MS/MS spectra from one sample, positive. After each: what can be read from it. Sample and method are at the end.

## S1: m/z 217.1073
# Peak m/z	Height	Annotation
111.1174	100	C8H15+
69.0707	99	C5H9+
173.0813	91	C8H13O4+ loss of C2H4O
155.0707	87	C8H11O3+ loss of C2H6O2
217.1071	61	C10H17O5+ precursor
111.0446	58	C6H7O2+
128.9512	35
89.0604	32	C4H9O2+
90.9484	24
146.9618	23
157.9665	18
129.0551	16	C6H9O3+ loss of C4H8O2
175.9768	16
72.9379	14
149.9615	13
101.0603	12	C5H9O2+
55.9352	11
131.9509	11
71.0863	10	C5H11+
176.9848	10
57.0708	10	C4H9+
199.0970	9	C10H15O4+ loss of H2O
83.0863	9	C6H11+
55.0551	9	C4H7+
125.9616	8
129.0700	8
107.9509	8
113.9642	8
83.0499	8	C5H7O+
71.0500	7	C4H7O+
129.1277	7	C8H17O+ loss of C2O4
73.0655	7	C4H9O+
108.9587	6
85.1020	6	C6H13+
135.9458	6
71.9301	6
-> C10H17O5+; most likely C10H16O5 as [M+H]+. No structure assigned. Eluted at 1.0 min.
Possible structures (probability): 30% Lactone G (AA-DEG), O=C1CCCCC(=O)OCCOCCO1 as [M+H]+; 10% bis(2-hydroxyethyl) hexanedioate, O=C(CCCCC(=O)OCCO)OCCO as [M+H-H2O]+; 3% 6-[2-(2-hydroxyethoxy)ethoxy]-6-oxohexanoic acid, O=C(O)CCCCC(=O)OCCOCCO as [M+H-H2O]+; 57% something else

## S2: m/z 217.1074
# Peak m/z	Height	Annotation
69.0708	100	C5H9+
173.0814	97	C8H13O4+ loss of C2H4O
155.0707	96	C8H11O3+ loss of C2H6O2
111.1174	95	C8H15+
217.1072	68	C10H17O5+ precursor
111.0447	53	C6H7O2+
128.9513	41
89.0605	32	C4H9O2+
146.9619	22
90.9485	22
157.9666	19
129.0552	18	C6H9O3+ loss of C4H8O2
175.9767	16
149.9616	14
101.0604	14	C5H9O2+
176.9846	13
55.9353	12
72.9380	11
131.9511	11
57.0708	11	C4H9+
71.0864	9	C5H11+
129.0701	9
199.0970	9	C10H15O4+ loss of H2O
113.9642	9
125.9614	9
129.1280	9	C8H17O+ loss of C2O4
83.0499	8	C5H7O+
55.0551	8	C4H7+
83.0863	8	C6H11+
71.0500	7	C4H7O+
73.0656	7	C4H9O+
135.9458	7
108.9591	7
85.1019	6	C6H13+
107.9511	6
71.9302	6
-> C10H17O5+; most likely C10H16O5 as [M+H]+. No structure assigned. Eluted at 1.6 min.
Possible structures (probability): 30% Lactone G (AA-DEG), O=C1CCCCC(=O)OCCOCCO1 as [M+H]+; 10% bis(2-hydroxyethyl) hexanedioate, O=C(CCCCC(=O)OCCO)OCCO as [M+H-H2O]+; 3% 6-[2-(2-hydroxyethoxy)ethoxy]-6-oxohexanoic acid, O=C(O)CCCCC(=O)OCCOCCO as [M+H-H2O]+; 57% something else

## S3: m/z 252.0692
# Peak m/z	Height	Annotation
252.0696	100	C12H14NO3S+ precursor
237.0461	71	C11H11NO3S+•
161.9979	13
163.9771	9
235.0669	6
238.0497	5
171.1046	5
98.9849	5
151.9771	4
59.0500	4	C3H7O+
107.9511	3
125.9615	3
133.9666	3
152.0474	2
90.9484	2
186.0919	2
-> C12H14NO3S+; most likely C12H13NO3S as [M+H]+. No structure assigned. Eluted at 4.5 min.
Possible structures for C12H13NO3S [M+H]+ (probability): 50% Dansyl acid, CN(C)c1cccc2c(S(=O)(=O)O)cccc12; 4% 5-(dimethylamino)-2-naphthalenesulfonic acid, CN(C)c1cccc2cc(S(=O)(=O)O)ccc12; 46% something else

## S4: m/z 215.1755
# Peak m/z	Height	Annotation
215.1760	100	C11H23N2O2+ precursor
74.0609	98	C3H8NO+
126.0918	11	C7H12NO+ loss of C4H11NO
58.0660	9	C3H8N+
123.1174	9	C9H15+ loss of C2H8N2O2
156.1388	8	C9H18NO+ loss of C2H5NO
138.1282	7	C9H16N+ loss of C2H7NO2
182.1545	6
127.1122	6	C8H15O+ loss of C3H8N2O
109.1018	4
-> C11H23N2O2+; most likely C11H22N2O2 as [M+H]+. No structure assigned. Likely class: Piperidines. Eluted at 5.2 min.
Possible structures for C11H22N2O2 [M+H]+ (probability): 42% N-(1-hydroxy-2,2,6,6-tetramethylpiperidin-4-yl)acetamide, CC(=O)NC1CC(C)(C)N(O)C(C)(C)C1; 17% N-(1-hydroxy-2,2,6,6-tetramethylpiperidin-3-yl)acetamide, CC(=O)NC1CCC(C)(C)N(O)C1(C)C; 6% CC(=O)NCC1CC(C)(C)N(O)C1(C)C; 6% N-(1-hydroxy-2,2,3,3-tetramethylpiperidin-4-yl)acetamide, CC(=O)NC1CCN(O)C(C)(C)C1(C)C; 5% N-(1-hydroxy-2,2,4,6-tetramethylpiperidin-4-yl)acetamide, CC(=O)NC1(C)CC(C)N(O)C(C)(C)C1; 24% something else

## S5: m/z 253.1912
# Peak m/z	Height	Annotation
253.1917	100	C14H25N2O2+ precursor
123.1174	26	C9H15+
180.1024	22	C10H14NO2+ loss of C4H11N
236.1654	2	C14H22NO2+ loss of NH3
238.0494	2
89.0605	1
181.1059	1
124.1208	1
103.0397	1
114.0556	1	C5H8NO2+
237.0455	1
-> C14H25N2O2+; most likely C14H24N2O2 as [M+H]+. No structure assigned. Eluted at 6.1 min.
Possible structures for C14H24N2O2 [M+H]+ (probability): 13% 1-(2,2,6,6-tetramethylpiperidin-4-yl)piperidine-2,6-dione, CC1(C)CC(N2C(=O)CCCC2=O)CC(C)(C)N1; 12% CC1CC(=O)N(C2CC(C)(C)NC(C)(C)C2)C1=O; 75% something else

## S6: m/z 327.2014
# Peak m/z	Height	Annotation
89.0605	100	C4H9O2+ (*CCOCCO)
133.0864	37	C6H13O3+ (*CCOCCOCCO)
98.9849	13
177.1127	4
87.0449	3
-> [M+H]+ of C14H30O8: heptaethylene glycol, OCCOCCOCCOCCOCCOCCOCCO. Likely class: Organooxygen compounds. Eluted at 6.2 min.
Possible structures for C14H30O8 [M+H]+ (probability): 99% heptaethylene glycol, OCCOCCOCCOCCOCCOCCOCCO; 1% something else

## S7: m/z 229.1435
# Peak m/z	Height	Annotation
97.0655	100	C6H9O+
71.0500	79	C4H7O+
141.0915	59	C8H13O2+ loss of C4H8O2
130.1595	16
123.0810	15	C8H11O+
109.0655	9	C7H9O+
81.0707	8	C6H9+
95.0863	7	C7H11+
107.0861	7	C8H11+
193.1230	7	C12H17O2+ loss of 2 H2O
151.0759	7	C9H11O2+ loss of C3H10O2
169.0864	7	C9H13O3+ loss of C3H8O
108.0451	6
153.0550	6
193.0865	5
111.0809	5	C7H11O+
133.0654	5	C9H9O+ loss of C3H12O3
113.0603	5	C6H9O2+
127.0759	4	C7H11O2+
115.0758	4	C6H11O2+
93.0706	4	C7H9+
165.0920	4
79.0549	4
111.0446	4
175.1123	4
85.0292	4
85.0656	3
119.0859	3
96.0815	3
98.0688	3
105.0706	3
153.0919	3
125.0964	3
-> Composition C12H21O4+; not identified further. Eluted at 6.9 min.

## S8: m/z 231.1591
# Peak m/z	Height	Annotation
97.0656	100	C6H9O+
71.0500	83	C4H7O+
111.0811	36	C7H11O+
195.1386	19	C12H19O2+ loss of 2 H2O
115.0760	15	C6H11O2+
87.0449	14	C4H7O2+
109.1019	12	C8H13+
133.1017	12	C10H13+ loss of C2H10O4
101.0604	10	C5H9O2+
85.0656	10	C5H9O+
177.1280	10	C12H17O+ loss of 3 H2O
95.0864	9	C7H11+
98.0689	8
67.0551	7	C5H7+
81.0707	6	C6H9+
93.0707	6	C7H9+
131.0860	6	C10H11+
109.0654	6	C7H9O+
123.0810	5	C8H11O+
107.0864	5	C8H11+
117.0704	5	C9H9+
159.1176	5	C12H15+ loss of H8O4
155.0707	4
149.0967	4	C10H13O+ loss of C2H10O3
113.0605	4
130.1592	4
139.0760	4
169.0864	4
72.0534	3
151.1124	3
105.0706	3
142.0949	3
-> C12H23O4+; most likely C12H22O4 as [M+H]+. No structure assigned. Eluted at 6.9 min.

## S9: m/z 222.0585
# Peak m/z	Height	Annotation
222.0589	100	C11H12NO2S+ precursor
194.0276	94	C9H8NO2S+ loss of C2H4
204.0661	13
149.0238	5
195.0311	4
176.0714	3
-> Ion formula probably C11H12NO2S+. Eluted at 7.1 min.

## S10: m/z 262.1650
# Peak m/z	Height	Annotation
169.0864	100	C9H13O3+ loss of C3H11NO2
101.0604	38	C5H9O2+
109.0654	25	C7H9O+
97.0655	12	C6H9O+
123.0810	10	C8H11O+
115.0760	7	C6H11O2+
227.1285	7	C12H19O4+ loss of H2O + NH3
170.0897	6
141.0914	6	C8H13O2+
121.1016	5	C9H13+
167.1069	4	C10H15O2+ loss of C2H9NO3
209.1176	4
111.0447	4
113.0603	4
-> C12H24NO5+; most likely C12H20O5 as [M+NH4]+. No structure assigned. Eluted at 7.3 min.

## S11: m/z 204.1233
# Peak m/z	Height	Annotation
109.0654	100	C7H9O+ loss of C2H9NO3
169.0864	80	C9H13O3+ loss of H2O + NH3
123.0810	23	C8H11O+ loss of CH7NO3
141.0915	16	C8H13O2+ loss of CH5NO2
97.0655	13	C6H9O+
111.0446	10	C6H7O2+ loss of C3H11NO2
127.0758	9	C7H11O2+ loss of C2H7NO2
81.0706	7	C6H9+
99.0813	7	C6H11O+
115.0759	7	C6H11O2+ loss of C3H7NO2
60.0453	5
170.0896	5
132.0813	4
110.0686	4
121.1015	3
187.0970	3
125.0604	3
-> Composition C9H18NO4+; not identified further. Likely class: Lactones. Eluted at 7.3 min.

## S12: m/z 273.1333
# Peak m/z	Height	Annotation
169.0864	100	C9H13O3+
109.0654	48	C7H9O+
101.0604	45	C5H9O2+
127.0759	41	C7H11O2+
111.0447	36	C6H7O2+
139.1122	34	C9H15O+
123.0810	28	C8H11O+
121.1017	28	C9H13+
167.1073	20	C10H15O2+
123.1173	17	C9H15+
97.0655	11	C6H9O+
157.1228	10	C9H17O2+
179.1071	8	C11H15O2+ loss of C2H6O4
99.0448	8	C5H7O2+
191.1072	8	C12H15O2+ loss of CH6O4
181.0866	7	C10H13O3+ loss of C3H8O3
273.1312	7
139.0761	6	C8H11O2+
149.0964	6	C10H13O+
81.0707	6	C6H9+
97.1018	6	C7H13+
170.0900	6
227.1289	6	C12H19O4+ loss of CH2O2
115.0759	5	C6H11O2+
219.1028	5	C13H15O3+ loss of 3 H2O
181.1223	5
195.1028	5	C11H15O3+ loss of C2H6O3
59.0501	5	C3H7O+
137.0964	4	C9H13O+
141.0914	4	C8H13O2+
173.0972	4	C12H13O+
113.0604	4	C6H9O2+
163.1127	4
151.0760	4
153.0913	4
221.1175	4
-> C13H21O6+; most likely C13H20O6 as [M+H]+. No structure assigned. Eluted at 7.5 min.

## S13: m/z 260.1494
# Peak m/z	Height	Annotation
97.0655	100	C6H9O+
185.0814	94	C9H13O4+ loss of C3H9NO
137.0965	79	C9H13O+
109.1018	79	C8H13+
109.0654	71	C7H9O+
115.0759	70	C6H11O2+
123.0809	65	C8H11O+
169.0864	65	C9H13O3+ loss of C3H9NO2
165.0914	63	C10H13O2+ loss of C2H9NO3
179.1070	58	C11H15O2+ loss of CH7NO3
243.0150	55
167.0707	54	C9H11O3+ loss of C3H11NO2
95.0863	49	C7H11+
139.0758	45	C8H11O2+
207.1022	42	C12H15O3+ loss of 2 H2O + NH3
225.1128	41	C12H17O4+ loss of H2O + NH3
113.0603	40	C6H9O2+
155.1069	36	C9H15O2+
101.0605	36	C5H9O2+
111.0446	36	C6H7O2+
183.1017	28
99.0448	27	C5H7O2+
111.0808	25	C7H11O+
147.0811	24	C10H11O+
197.1181	22	C11H17O3+ loss of CH5NO2
201.0044	21
225.0038	21
121.1017	20	C9H13+
214.9837	20
99.0812	17	C6H11O+
125.0602	16	C7H9O2+
161.0965	15	C11H13O+ loss of CH9NO4
127.0761	15	C7H11O2+
106.0869	13
156.9777	13
107.0862	12	C8H11+
-> Composition C12H22NO5+; not identified further. Eluted at 7.7 min.

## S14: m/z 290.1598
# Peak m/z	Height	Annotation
169.0864	100	C9H13O3+
127.0759	31	C7H11O2+
101.0605	29	C5H9O2+
227.1284	21	C12H19O4+ loss of CH5NO2
123.0810	19	C8H11O+
167.1072	19	C10H15O2+
139.1122	17	C9H15O+
111.0447	14	C6H7O2+
109.0654	13	C7H9O+
121.1018	11	C9H13+
97.0655	9	C6H9O+
185.1179	9	C10H17O3+
170.0898	6
157.1230	6	C9H17O2+
115.0760	5	C6H11O2+
237.1127	5	C13H17O4+ loss of 2 H2O + NH3
255.1236	4	C13H19O5+ loss of H2O + NH3
209.1179	4	C12H17O3+ loss of CH7NO3
95.0863	4
191.1074	4
219.1014	4
123.1166	3
99.0448	3
-> Composition C13H24NO6+; not identified further. Eluted at 7.7 min.

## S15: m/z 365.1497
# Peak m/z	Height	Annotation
199.0872	100	C12H11N2O+
365.1507	87	C21H21N2O4+ precursor
337.1192	79	C19H17N2O4+ loss of C2H4
186.0555	36	C11H8NO2+
338.1226	8
347.0982	7
200.0907	7
227.0820	4
-> C21H21N2O4+; most likely C21H20N2O4 as [M+H]+. No structure assigned. Eluted at 7.8 min.

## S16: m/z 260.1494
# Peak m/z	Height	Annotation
167.0708	100	C9H11O3+ loss of C3H11NO2
185.0815	60	C9H13O4+ loss of C3H9NO
179.1072	52	C11H15O2+ loss of CH7NO3
97.0656	52	C6H9O+
207.1023	49	C12H15O3+ loss of 2 H2O + NH3
225.1126	38	C12H17O4+ loss of H2O + NH3
137.0966	37	C9H13O+
197.1179	34	C11H17O3+ loss of CH5NO2
99.0448	33	C5H7O2+
109.0655	31	C7H9O+
109.1018	29	C8H13+
101.0605	29	C5H9O2+
169.0863	25	C9H13O3+ loss of C3H9NO2
165.0916	25	C10H13O2+ loss of C2H9NO3
115.0759	24	C6H11O2+
123.0809	24	C8H11O+
95.0863	23	C7H11+
155.1072	20	C9H15O2+
139.0758	20	C8H11O2+
111.0447	18	C6H7O2+
113.0604	17	C6H9O2+
111.0809	14	C7H11O+
58.0661	12
183.1022	12	C10H15O3+ loss of C2H7NO2
161.0966	10	C11H13O+ loss of CH9NO4
243.1231	9	C12H19O5+ loss of NH3
243.0139	9
71.0501	9	C4H7O+
121.1018	9	C9H13+
147.0810	9	C10H11O+
127.0759	8	C7H11O2+
155.0712	8	C8H11O3+
189.0916	8	C12H13O2+ loss of H9NO3
125.0604	7	C7H9O2+
119.0865	7	C9H11+
168.0747	7
-> Composition C12H22NO5+; not identified further. Eluted at 8.1 min.

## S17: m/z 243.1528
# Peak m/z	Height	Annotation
123.1174	100	C9H15+
58.0660	76	C3H8N+
243.1532	41	C12H23N2OS+ precursor
226.1266	36	C12H20NOS+ loss of NH3
170.0639	33	C8H12NOS+ loss of C4H11N
167.0707	22
97.0655	21	C6H9O+
179.1071	11
137.0967	11	C9H13O+
111.0447	11
123.0811	10	C8H11O+
99.0448	10
95.0862	7	C7H11+
165.0916	7
139.0758	7
109.0655	7	C7H9O+
185.0815	6
113.0602	6
207.1020	6
186.0952	5	C9H16NOS+ loss of C3H7N
115.0759	5
101.0605	5
125.0601	5
81.0706	5	C6H9+
109.1019	5	C8H13+
124.1208	4
161.0963	4
111.0807	4
121.1018	3
183.1021	3
189.0913	3
71.0500	3
227.1304	3
69.0707	3
119.0863	3
147.0809	3
-> C12H23N2OS+; most likely C12H22N2OS as [M+H]+. No structure assigned. Eluted at 8.1 min.

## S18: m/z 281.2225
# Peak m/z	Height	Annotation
281.2232	100	C16H29N2O2+ precursor
123.1174	59	C9H15+
208.1339	47	C12H18NO2+ loss of C4H11N
253.1705	6
142.0868	4	C7H12NO2+
209.1372	4
266.1422	4
124.1207	4
264.1961	3
59.0501	3	C3H7O+
97.0656	2	C6H9O+
81.0707	2	C6H9+
162.0915	2
101.0604	2
-> Composition C16H29N2O2+; not identified further. Eluted at 8.2 min.
Possible structures for C16H28N2O2 [M+H]+ (probability): 13% CC(C)C1CC(=O)N(C2CC(C)(C)NC(C)(C)C2)C1=O; 8% CCCC1CC(=O)N(C2CC(C)(C)NC(C)(C)C2)C1=O; 79% something else

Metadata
Run type: blank
Method: hydroxyl derivatization
Dataset: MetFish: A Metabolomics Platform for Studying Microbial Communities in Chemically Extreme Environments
